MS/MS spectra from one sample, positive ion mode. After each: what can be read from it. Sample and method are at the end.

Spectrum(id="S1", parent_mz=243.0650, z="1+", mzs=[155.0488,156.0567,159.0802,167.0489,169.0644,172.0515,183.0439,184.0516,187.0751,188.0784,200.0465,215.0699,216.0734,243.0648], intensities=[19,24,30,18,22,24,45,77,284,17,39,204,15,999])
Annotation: The ion is C14H11O4+. Confidence 1.00. Eluted at 4.2 min.
Assigned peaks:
  m/z 155.0488 C11H7O+
  m/z 159.0802 C11H11O+
  m/z 167.0489 C12H7O+
  m/z 169.0644 C12H9O+
  m/z 183.0439 C12H7O2+
  m/z 184.0516 C12H8O2+•
  m/z 187.0751 C12H11O2+
  m/z 200.0465 C12H8O3+•
  m/z 215.0699 C13H11O3+
  m/z 243.0648 precursor

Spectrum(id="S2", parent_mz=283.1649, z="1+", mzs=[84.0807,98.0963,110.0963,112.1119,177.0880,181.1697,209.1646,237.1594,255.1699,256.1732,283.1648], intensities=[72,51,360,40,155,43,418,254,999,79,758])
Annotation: The ion is C14H23N2O4+. Likely class: Carboxylic acids and derivatives. Confidence 0.94. Eluted at 4.1 min.
Assigned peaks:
  m/z 84.0807 C5H10N+
  m/z 98.0963 C6H12N+
  m/z 110.0963 C7H12N+
  m/z 112.1119 C7H14N+
  m/z 181.1697 C11H21N2+
  m/z 209.1646 C12H21N2O+
  m/z 237.1594 C13H21N2O2+
  m/z 255.1699 C13H23N2O3+
  m/z 283.1648 precursor

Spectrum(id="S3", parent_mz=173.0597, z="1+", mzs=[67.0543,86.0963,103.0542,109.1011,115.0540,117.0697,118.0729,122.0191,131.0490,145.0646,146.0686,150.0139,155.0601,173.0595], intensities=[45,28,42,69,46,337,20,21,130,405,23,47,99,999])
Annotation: The ion is C11H9O2+. Confidence 1.00. Eluted at 4.3 min.
Assigned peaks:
  m/z 103.0542 C8H7+
  m/z 115.0540 C9H7+
  m/z 117.0697 C9H9+
  m/z 131.0490 C9H7O+
  m/z 145.0646 C10H9O+
  m/z 173.0595 precursor

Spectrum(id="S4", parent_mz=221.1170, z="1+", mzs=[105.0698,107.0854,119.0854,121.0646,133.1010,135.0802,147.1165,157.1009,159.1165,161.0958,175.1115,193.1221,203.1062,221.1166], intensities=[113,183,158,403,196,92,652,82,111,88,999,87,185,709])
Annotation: The ion is C13H17O3+. Confidence 1.00. Eluted at 4.1 min.
Assigned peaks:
  m/z 105.0698 C8H9+
  m/z 107.0854 C8H11+
  m/z 119.0854 C9H11+
  m/z 121.0646 C8H9O+
  m/z 133.1010 C10H13+
  m/z 135.0802 C9H11O+
  m/z 147.1165 C11H15+
  m/z 157.1009 C12H13+
  m/z 159.1165 C12H15+
  m/z 161.0958 C11H13O+
  m/z 175.1115 C12H15O+
  m/z 193.1221 C12H17O2+
  m/z 203.1062 C13H15O2+
  m/z 221.1166 precursor

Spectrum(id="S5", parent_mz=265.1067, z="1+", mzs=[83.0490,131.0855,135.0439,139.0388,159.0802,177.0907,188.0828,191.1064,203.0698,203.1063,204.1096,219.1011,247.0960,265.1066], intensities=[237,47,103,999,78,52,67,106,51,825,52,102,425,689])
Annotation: The ion is C14H17O5+. Confidence 1.00. Eluted at 4.3 min.
Assigned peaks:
  m/z 83.0490 C5H7O+
  m/z 131.0855 C10H11+
  m/z 135.0439 C8H7O2+
  m/z 139.0388 C7H7O3+
  m/z 159.0802 C11H11O+
  m/z 177.0907 C11H13O2+
  m/z 191.1064 C12H15O2+
  m/z 203.0698 C12H11O3+
  m/z 203.1063 C13H15O2+
  m/z 219.1011 C13H15O3+
  m/z 247.0960 C14H15O4+
  m/z 265.1066 precursor

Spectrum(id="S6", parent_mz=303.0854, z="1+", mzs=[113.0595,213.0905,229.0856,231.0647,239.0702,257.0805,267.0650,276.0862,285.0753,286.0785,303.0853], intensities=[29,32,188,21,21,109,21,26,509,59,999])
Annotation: C16H15O6+; most likely C16H14O6 as [M+H]+. No structure assigned. Confidence 0.93. Eluted at 4.1 min.
Assigned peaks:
  m/z 113.0595 C6H9O2+
  m/z 213.0905 C14H13O2+
  m/z 229.0856 C14H13O3+
  m/z 231.0647 C13H11O4+
  m/z 239.0702 C15H11O3+
  m/z 257.0805 C15H13O4+
  m/z 267.0650 C16H11O4+
  m/z 285.0753 C16H13O5+
  m/z 303.0853 precursor

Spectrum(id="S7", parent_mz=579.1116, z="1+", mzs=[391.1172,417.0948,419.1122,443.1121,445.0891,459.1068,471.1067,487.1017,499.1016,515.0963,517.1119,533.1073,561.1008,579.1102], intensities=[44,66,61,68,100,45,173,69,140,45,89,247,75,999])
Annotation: C29H23O13+; most likely C29H22O13 as [M+H]+. No structure assigned. Confidence 0.97. Eluted at 4.2 min.
Assigned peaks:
  m/z 391.1172 C23H19O6+
  m/z 419.1122 C24H19O7+
  m/z 443.1121 C26H19O7+
  m/z 459.1068 C26H19O8+
  m/z 471.1067 C27H19O8+
  m/z 487.1017 C27H19O9+
  m/z 499.1016 C28H19O9+
  m/z 515.0963 C28H19O10+
  m/z 517.1119 C28H21O10+
  m/z 533.1073 C28H21O11+
  m/z 561.1008 C29H21O12+
  m/z 579.1102 precursor

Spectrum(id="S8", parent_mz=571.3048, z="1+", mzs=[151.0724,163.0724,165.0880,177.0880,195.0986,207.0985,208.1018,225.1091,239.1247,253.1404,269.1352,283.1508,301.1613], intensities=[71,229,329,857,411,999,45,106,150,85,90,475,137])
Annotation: Unassigned. Eluted at 4.3 min.

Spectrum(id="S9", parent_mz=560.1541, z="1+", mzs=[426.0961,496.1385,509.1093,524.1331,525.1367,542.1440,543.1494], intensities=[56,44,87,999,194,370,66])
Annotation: C30H26NO10+; most likely C30H25NO10 as [M+H]+. No structure assigned. Confidence 0.98. Eluted at 4.3 min.
Assigned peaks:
  m/z 426.0961 C25H16NO6+
  m/z 496.1385 C29H22NO7+
  m/z 524.1331 C30H22NO8+
  m/z 542.1440 C30H24NO9+
Ranked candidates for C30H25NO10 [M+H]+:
  COc1cc(O)c2c(c1)C1=CC3=Nc4cc(C)c(-c5cc(OC)cc(O)c5C(=O)O)cc4OC3(O)CC1(C)OC2=O, p=0.35
  other, p=0.65

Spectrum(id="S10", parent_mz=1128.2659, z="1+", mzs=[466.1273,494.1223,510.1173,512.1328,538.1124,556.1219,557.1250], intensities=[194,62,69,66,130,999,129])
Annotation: Unknown. Eluted at 4.1 min.

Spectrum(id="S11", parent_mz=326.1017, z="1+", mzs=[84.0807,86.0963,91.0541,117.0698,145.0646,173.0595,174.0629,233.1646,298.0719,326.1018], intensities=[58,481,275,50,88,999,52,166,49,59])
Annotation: The ion is C18H16NO5+. Likely class: Benzene and substituted derivatives. Confidence 1.00. Eluted at 4.3 min.
Assigned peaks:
  m/z 91.0541 C7H7+
  m/z 117.0698 C9H9+
  m/z 145.0646 C10H9O+
  m/z 173.0595 C11H9O2+
  m/z 326.1018 precursor

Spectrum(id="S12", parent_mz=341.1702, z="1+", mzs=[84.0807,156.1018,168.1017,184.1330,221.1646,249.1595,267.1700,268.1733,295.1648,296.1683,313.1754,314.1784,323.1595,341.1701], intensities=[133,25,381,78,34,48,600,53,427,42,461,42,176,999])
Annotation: C16H25N2O6+; most likely C16H24N2O6 as [M+H]+. No structure assigned. Confidence 0.87. Eluted at 4.2 min.
Assigned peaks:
  m/z 84.0807 C5H10N+
  m/z 156.1018 C8H14NO2+
  m/z 168.1017 C9H14NO2+
  m/z 184.1330 C10H18NO2+
  m/z 221.1646 C13H21N2O+
  m/z 249.1595 C14H21N2O2+
  m/z 267.1700 C14H23N2O3+
  m/z 295.1648 C15H23N2O4+
  m/z 313.1754 C15H25N2O5+
  m/z 323.1595 C16H23N2O5+
  m/z 341.1701 precursor

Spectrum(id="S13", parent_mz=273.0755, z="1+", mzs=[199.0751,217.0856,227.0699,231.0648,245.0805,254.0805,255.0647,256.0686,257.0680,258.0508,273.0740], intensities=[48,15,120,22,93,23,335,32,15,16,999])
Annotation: The ion is C15H13O5+. Confidence 1.00. Eluted at 4.2 min.
Assigned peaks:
  m/z 199.0751 C13H11O2+
  m/z 217.0856 C13H13O3+
  m/z 227.0699 C14H11O3+
  m/z 231.0648 C13H11O4+
  m/z 245.0805 C14H13O4+
  m/z 255.0647 C15H11O4+
  m/z 273.0740 precursor

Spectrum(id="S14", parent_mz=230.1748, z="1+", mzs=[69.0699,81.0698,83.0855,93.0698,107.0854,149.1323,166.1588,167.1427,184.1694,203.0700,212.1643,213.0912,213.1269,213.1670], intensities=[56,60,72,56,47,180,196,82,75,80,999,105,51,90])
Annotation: C12H24NO3+; most likely C12H23NO3 as [M+H]+. No structure assigned. Likely class: Fatty Acyls. Confidence 0.95. Eluted at 4.2 min.
Assigned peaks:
  m/z 69.0699 C5H9+
  m/z 81.0698 C6H9+
  m/z 83.0855 C6H11+
  m/z 93.0698 C7H9+
  m/z 107.0854 C8H11+
  m/z 149.1323 C11H17+
  m/z 166.1588 C11H20N+
  m/z 167.1427 C11H19O+
  m/z 184.1694 C11H22NO+
  m/z 212.1643 C12H22NO2+
Ranked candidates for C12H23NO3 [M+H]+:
  12-amino-12-oxododecanoic acid, NC(=O)CCCCCCCCCCC(=O)O (in silico), p=0.21
  other, p=0.79

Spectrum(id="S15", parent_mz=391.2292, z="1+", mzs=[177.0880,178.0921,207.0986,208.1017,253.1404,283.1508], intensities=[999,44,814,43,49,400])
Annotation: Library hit: Hexa(methoxymethyl)melamine; C15H30N6O6; [M+H]+; c1(N(COC)COC)nc(N(COC)COC)nc(N(COC)COC)n1. Class: Organic nitrogen compounds / Organonitrogen compounds. Eluted at 4.3 min.
Assigned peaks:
  m/z 177.0880 C7H9N6+
  m/z 207.0986 C8H11N6O+

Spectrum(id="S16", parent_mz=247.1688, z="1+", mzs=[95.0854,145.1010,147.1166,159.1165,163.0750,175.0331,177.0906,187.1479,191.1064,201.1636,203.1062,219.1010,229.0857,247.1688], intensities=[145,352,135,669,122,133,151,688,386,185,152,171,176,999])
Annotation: The ion is C16H23O2+. Confidence 1.00. Eluted at 4.1 min.
Assigned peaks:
  m/z 95.0854 C7H11+
  m/z 145.1010 C11H13+
  m/z 147.1166 C11H15+
  m/z 159.1165 C12H15+
  m/z 163.0750 C10H11O2+
  m/z 177.0906 C11H13O2+
  m/z 187.1479 C14H19+
  m/z 191.1064 C12H15O2+
  m/z 201.1636 C15H21+
  m/z 203.1062 C13H15O2+
  m/z 247.1688 precursor

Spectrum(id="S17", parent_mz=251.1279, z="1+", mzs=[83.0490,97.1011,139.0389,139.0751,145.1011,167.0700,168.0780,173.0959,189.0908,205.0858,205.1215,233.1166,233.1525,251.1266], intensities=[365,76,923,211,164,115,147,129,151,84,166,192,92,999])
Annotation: C14H19O4+; most likely C14H18O4 as [M+H]+. No structure assigned. Likely class: Pyrans. Confidence 0.92. Eluted at 4.3 min.
Assigned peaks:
  m/z 83.0490 C5H7O+
  m/z 97.1011 C7H13+
  m/z 139.0389 C7H7O3+
  m/z 139.0751 C8H11O2+
  m/z 145.1011 C11H13+
  m/z 167.0700 C9H11O3+
  m/z 168.0780 C9H12O3+•
  m/z 173.0959 C12H13O+
  m/z 189.0908 C12H13O2+
  m/z 205.0858 C12H13O3+
  m/z 205.1215 C13H17O2+
  m/z 233.1166 C14H17O3+
  m/z 251.1266 precursor

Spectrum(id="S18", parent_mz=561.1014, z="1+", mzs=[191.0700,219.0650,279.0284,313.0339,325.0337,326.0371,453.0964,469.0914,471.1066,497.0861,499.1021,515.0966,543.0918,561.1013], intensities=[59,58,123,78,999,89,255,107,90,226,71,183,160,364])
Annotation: The ion is C29H21O12+. Confidence 0.99. Eluted at 4.2 min.
Assigned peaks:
  m/z 191.0700 C11H11O3+
  m/z 219.0650 C12H11O4+
  m/z 313.0339 C16H9O7+
  m/z 325.0337 C17H9O7+
  m/z 453.0964 C27H17O7+
  m/z 469.0914 C27H17O8+
  m/z 471.1066 C27H19O8+
  m/z 497.0861 C28H17O9+
  m/z 499.1021 C28H19O9+
  m/z 515.0966 C28H19O10+
  m/z 543.0918 C29H19O11+
  m/z 561.1013 precursor

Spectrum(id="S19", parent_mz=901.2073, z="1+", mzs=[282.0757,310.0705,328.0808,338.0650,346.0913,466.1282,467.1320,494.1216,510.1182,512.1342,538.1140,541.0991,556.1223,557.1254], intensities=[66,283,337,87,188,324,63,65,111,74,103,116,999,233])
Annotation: Not annotated. Eluted at 4.3 min.

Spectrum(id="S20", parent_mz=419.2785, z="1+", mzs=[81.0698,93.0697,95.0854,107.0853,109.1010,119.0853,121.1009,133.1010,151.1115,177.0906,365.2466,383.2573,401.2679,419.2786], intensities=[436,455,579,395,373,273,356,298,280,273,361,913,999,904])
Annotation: C25H39O5+; most likely C25H38O5 as [M+H]+. No structure assigned. Confidence 0.87. Eluted at 4.3 min.
Assigned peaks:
  m/z 81.0698 C6H9+
  m/z 93.0697 C7H9+
  m/z 95.0854 C7H11+
  m/z 107.0853 C8H11+
  m/z 109.1010 C8H13+
  m/z 119.0853 C9H11+
  m/z 121.1009 C9H13+
  m/z 133.1010 C10H13+
  m/z 151.1115 C10H15O+
  m/z 177.0906 C11H13O2+
  m/z 365.2466 C25H33O2+
  m/z 383.2573 C25H35O3+
  m/z 401.2679 C25H37O4+
  m/z 419.2786 precursor

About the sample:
Sample origin: Alternaria
Acquired on: Q Exactive
Study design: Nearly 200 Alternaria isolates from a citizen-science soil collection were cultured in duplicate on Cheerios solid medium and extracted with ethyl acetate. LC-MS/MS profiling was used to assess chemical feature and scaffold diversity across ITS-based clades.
Extract: ethyl acetate
Material: fungal culture extract
Method: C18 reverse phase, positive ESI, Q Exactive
Time: 3 weeks
Title: Chemical and Genetic Fungal Diversity
Keywords: LCMS, ALTERNARIA
MassIVE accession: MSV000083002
